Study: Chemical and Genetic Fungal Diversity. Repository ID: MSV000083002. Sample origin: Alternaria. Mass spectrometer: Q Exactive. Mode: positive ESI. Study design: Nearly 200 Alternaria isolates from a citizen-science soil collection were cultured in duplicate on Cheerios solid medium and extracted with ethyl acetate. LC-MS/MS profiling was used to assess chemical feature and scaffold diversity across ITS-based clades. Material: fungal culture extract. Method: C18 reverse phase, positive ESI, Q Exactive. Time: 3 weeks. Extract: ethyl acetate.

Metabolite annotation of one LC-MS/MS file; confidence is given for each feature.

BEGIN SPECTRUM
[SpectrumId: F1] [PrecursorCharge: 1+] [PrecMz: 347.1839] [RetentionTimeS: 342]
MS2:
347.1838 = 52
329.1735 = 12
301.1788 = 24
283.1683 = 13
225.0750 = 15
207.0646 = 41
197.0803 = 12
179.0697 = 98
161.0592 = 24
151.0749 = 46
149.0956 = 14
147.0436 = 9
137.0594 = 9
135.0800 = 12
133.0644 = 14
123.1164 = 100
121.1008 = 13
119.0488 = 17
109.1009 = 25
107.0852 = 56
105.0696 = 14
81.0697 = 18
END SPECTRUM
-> Composition C20H27O5+; not identified further. Estimated probability 1.00.
Peak formulas, by exact mass: 81.0697 C6H9+; 105.0696 C8H9+; 107.0852 C8H11+; 109.1009 C8H13+; 119.0488 C8H7O+; 123.1164 C9H15+; 133.0644 C9H9O+; 135.0800 C9H11O+; 137.0594 C8H9O2+; 147.0436 C9H7O2+; 149.0956 C10H13O+; 151.0749 C9H11O2+; 161.0592 C10H9O2+; 179.0697 C10H11O3+; 197.0803 C10H13O4+; 207.0646 C11H11O4+; 225.0750 C11H13O5+; 283.1683 C19H23O2+; 301.1788 C19H25O3+; 329.1735 C20H25O4+; 347.1838 precursor

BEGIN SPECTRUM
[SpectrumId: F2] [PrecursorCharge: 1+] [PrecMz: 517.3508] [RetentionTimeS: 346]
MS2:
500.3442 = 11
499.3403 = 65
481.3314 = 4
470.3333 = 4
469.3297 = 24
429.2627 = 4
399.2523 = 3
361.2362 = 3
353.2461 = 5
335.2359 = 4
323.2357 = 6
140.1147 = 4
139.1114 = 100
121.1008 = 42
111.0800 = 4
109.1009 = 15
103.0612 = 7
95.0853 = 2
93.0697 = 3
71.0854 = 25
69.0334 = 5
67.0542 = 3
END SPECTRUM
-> Composition C31H49O6+; not identified further. Estimated probability 0.99.
Peak formulas, by exact mass: 69.0334 C4H5O+; 71.0854 C5H11+; 109.1009 C8H13+; 139.1114 C9H15O+; 323.2357 C23H31O+; 353.2461 C24H33O2+; 469.3297 C30H45O4+; 499.3403 C31H47O5+

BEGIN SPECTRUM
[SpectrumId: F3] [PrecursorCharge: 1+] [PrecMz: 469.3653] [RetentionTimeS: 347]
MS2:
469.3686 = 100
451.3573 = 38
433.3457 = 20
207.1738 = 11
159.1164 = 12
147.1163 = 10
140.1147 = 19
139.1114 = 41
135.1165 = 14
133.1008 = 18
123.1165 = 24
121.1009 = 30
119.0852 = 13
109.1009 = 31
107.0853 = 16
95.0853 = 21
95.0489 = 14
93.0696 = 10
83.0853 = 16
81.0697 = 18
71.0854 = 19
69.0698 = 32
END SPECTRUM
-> Ion formula probably C31H49O3+. Estimated probability 0.79.
Peak formulas, by exact mass: 69.0698 C5H9+; 71.0854 C5H11+; 81.0697 C6H9+; 83.0853 C6H11+; 93.0696 C7H9+; 95.0489 C6H7O+; 95.0853 C7H11+; 107.0853 C8H11+; 109.1009 C8H13+; 119.0852 C9H11+; 123.1165 C9H15+; 133.1008 C10H13+; 135.1165 C10H15+; 139.1114 C9H15O+; 147.1163 C11H15+; 159.1164 C12H15+; 207.1738 C14H23O+; 433.3457 C31H45O+; 451.3573 C31H47O2+; 469.3686 precursor

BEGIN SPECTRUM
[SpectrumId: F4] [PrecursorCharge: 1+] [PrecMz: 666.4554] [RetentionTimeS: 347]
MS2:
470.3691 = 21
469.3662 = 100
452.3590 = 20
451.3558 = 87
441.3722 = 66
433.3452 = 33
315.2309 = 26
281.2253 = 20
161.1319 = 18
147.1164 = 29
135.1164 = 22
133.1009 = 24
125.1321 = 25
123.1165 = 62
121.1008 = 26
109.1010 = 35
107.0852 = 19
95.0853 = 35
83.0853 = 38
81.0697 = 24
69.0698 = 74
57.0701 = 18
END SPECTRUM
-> C37H64NO9+; most likely C37H60O9 as [M+NH4]+. No structure assigned. Estimated probability 0.99.
Peak formulas, by exact mass: 57.0701 C4H9+; 69.0698 C5H9+; 81.0697 C6H9+; 83.0853 C6H11+; 95.0853 C7H11+; 107.0852 C8H11+; 109.1010 C8H13+; 123.1165 C9H15+; 125.1321 C9H17+; 133.1009 C10H13+; 135.1164 C10H15+; 147.1164 C11H15+; 161.1319 C12H17+; 281.2253 C21H29+; 315.2309 C21H31O2+; 441.3722 C30H49O2+; 469.3662 C31H49O3+

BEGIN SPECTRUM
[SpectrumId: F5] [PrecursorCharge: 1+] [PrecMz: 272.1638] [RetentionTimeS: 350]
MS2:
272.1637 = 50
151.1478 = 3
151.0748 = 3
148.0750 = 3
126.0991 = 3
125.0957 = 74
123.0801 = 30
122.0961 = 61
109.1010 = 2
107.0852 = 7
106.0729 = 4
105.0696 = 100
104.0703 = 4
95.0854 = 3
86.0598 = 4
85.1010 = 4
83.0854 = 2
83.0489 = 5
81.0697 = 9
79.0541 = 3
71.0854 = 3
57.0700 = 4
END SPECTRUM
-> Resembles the [M+H-H2O]+ spectrum of FA 9:2;O amide of phenethylamine (m/z 256.1696); the precursor differs by +O. Ion formula C17H22NO2+. Probably an extra oxygen (hydroxylated or oxidized form); the site is not known. The scaffold is a hypothesis.
Peak formulas, by exact mass: 79.0541 C6H7+; 81.0697 C6H9+; 83.0489 C5H7O+; 105.0696 C8H9+; 107.0852 C8H11+; 109.1010 C8H13+; 122.0961 C8H12N+; 123.0801 C8H11O+; 125.0957 C8H13O+; 148.0750 C9H10NO+; 151.0748 C9H11O2+; 272.1637 precursor

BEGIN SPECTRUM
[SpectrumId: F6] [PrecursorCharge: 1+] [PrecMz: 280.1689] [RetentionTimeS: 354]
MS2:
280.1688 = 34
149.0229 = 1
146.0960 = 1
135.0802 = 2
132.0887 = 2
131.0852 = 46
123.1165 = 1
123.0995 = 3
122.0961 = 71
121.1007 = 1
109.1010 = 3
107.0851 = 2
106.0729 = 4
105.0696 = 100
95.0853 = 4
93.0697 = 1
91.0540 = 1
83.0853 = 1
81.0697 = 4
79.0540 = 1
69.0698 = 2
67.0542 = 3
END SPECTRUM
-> C19H22NO+; most likely C19H21NO as [M+H]+. No structure assigned. Estimated probability 0.99.
Possible structures for C19H21NO [M+H]+ (probability): 2-(2,3-dihydro-1H-inden-5-yl)-N-(2-phenylethyl)acetamide, O=C(Cc1ccc2c(c1)CCC2)NCCc1ccccc1, p=0.13; other, p=0.87
Peak formulas, by exact mass: 81.0697 C6H9+; 105.0696 C8H9+; 122.0961 C8H12N+; 131.0852 C10H11+; 280.1688 precursor

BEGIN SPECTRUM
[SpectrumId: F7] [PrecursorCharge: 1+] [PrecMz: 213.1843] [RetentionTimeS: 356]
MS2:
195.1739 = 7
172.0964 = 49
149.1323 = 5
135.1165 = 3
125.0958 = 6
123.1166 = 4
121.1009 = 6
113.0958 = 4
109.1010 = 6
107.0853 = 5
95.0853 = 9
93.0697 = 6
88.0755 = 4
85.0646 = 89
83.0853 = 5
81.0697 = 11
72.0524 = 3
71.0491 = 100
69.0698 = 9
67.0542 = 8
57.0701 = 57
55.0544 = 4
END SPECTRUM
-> C13H25O2+; most likely C13H24O2 as [M+H]+. No structure assigned. Estimated probability 0.85.
Possible structures for C13H24O2 [M+H]+ (probability): CCCCC(=O)CCCCCCC(C)=O (in silico), p=0.07; other, p=0.93
Peak formulas, by exact mass: 57.0701 C4H9+; 67.0542 C5H7+; 69.0698 C5H9+; 71.0491 C4H7O+; 81.0697 C6H9+; 83.0853 C6H11+; 85.0646 C5H9O+; 93.0697 C7H9+; 95.0853 C7H11+; 107.0853 C8H11+; 109.1010 C8H13+; 113.0958 C7H13O+; 125.0958 C8H13O+; 149.1323 C11H17+; 195.1739 C13H23O+

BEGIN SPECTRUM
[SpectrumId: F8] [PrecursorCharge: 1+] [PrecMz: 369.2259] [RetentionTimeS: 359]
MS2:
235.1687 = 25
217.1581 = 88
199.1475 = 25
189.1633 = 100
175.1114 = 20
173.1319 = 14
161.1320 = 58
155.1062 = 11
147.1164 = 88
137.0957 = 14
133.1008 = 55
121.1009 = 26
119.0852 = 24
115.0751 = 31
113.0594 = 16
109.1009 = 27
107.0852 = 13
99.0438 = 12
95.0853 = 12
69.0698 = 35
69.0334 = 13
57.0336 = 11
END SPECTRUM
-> C20H33O6+; most likely C20H32O6 as [M+H]+. No structure assigned. Estimated probability 0.93.
Peak formulas, by exact mass: 57.0336 C3H5O+; 69.0334 C4H5O+; 69.0698 C5H9+; 95.0853 C7H11+; 99.0438 C5H7O2+; 107.0852 C8H11+; 109.1009 C8H13+; 113.0594 C6H9O2+; 115.0751 C6H11O2+; 119.0852 C9H11+; 133.1008 C10H13+; 137.0957 C9H13O+; 147.1164 C11H15+; 155.1062 C9H15O2+; 161.1320 C12H17+; 173.1319 C13H17+; 175.1114 C12H15O+; 189.1633 C14H21+; 199.1475 C15H19+; 217.1581 C15H21O+; 235.1687 C15H23O2+
